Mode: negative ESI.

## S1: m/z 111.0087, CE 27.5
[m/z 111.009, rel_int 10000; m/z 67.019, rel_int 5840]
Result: Likely formula C5H4O3 ([M-H]-, ion C5H3O3-).
Chance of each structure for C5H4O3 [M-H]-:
3-Furoic acid, O=C(O)c1ccoc1, p=0.37
2-Furoic acid, O=C(O)c1ccco1, p=0.17
Itaconic anhydride, C=C1CC(=O)OC1=O, p=0.05
none of these, p=0.41
Fragment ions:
67.019 = C4H3O- (loss of CO2)
111.009 = C5H3O3- precursor

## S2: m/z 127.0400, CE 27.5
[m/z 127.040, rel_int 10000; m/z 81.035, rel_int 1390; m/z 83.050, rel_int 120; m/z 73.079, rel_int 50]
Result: Ion formula C6H7O3-; adduct and structure open.
Fragment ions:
81.035 = C5H5O- (loss of CH2O2)
83.050 = C5H7O- (loss of CO2)
127.040 = C6H7O3- precursor

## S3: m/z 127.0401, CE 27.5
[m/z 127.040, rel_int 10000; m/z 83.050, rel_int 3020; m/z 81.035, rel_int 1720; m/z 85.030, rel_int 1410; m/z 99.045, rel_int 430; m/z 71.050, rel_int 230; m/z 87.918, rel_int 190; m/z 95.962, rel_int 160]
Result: Ion formula C6H7O3-; adduct and structure open.
Fragment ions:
71.050 = C4H7O- (loss of C2O2)
81.035 = C5H5O- (loss of CH2O2)
83.050 = C5H7O- (loss of CO2)
85.030 = C4H5O2- (loss of C2H2O)
99.045 = C5H7O2- (loss of CO)
127.040 = C6H7O3- precursor

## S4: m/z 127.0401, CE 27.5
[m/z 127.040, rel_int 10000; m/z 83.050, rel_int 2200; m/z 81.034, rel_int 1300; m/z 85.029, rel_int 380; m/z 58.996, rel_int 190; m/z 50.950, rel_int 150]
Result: Ion formula C6H7O3-; adduct and structure open.
Fragment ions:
81.034 = C5H5O- (loss of CH2O2)
83.050 = C5H7O- (loss of CO2)
85.029 = C4H5O2- (loss of C2H2O)
127.040 = C6H7O3- precursor

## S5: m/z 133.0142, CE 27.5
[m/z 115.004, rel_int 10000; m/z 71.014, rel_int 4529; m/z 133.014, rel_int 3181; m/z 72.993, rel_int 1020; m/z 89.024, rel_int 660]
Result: [M-H]- of Malic acid (C4H6O5); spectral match. O=C(O)CC(O)C(=O)O. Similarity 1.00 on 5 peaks.
Fragment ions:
71.014 = C3H3O2- (loss of CH2O3)
72.993 = C2HO3- (loss of C2H4O2)
89.024 = C3H5O3- (loss of CO2)
115.004 = C4H3O4- (loss of H2O)
133.014 = C4H5O5- precursor

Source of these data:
Source given for the study: Coptis chinensis
MS platform: Q Exactive
Project: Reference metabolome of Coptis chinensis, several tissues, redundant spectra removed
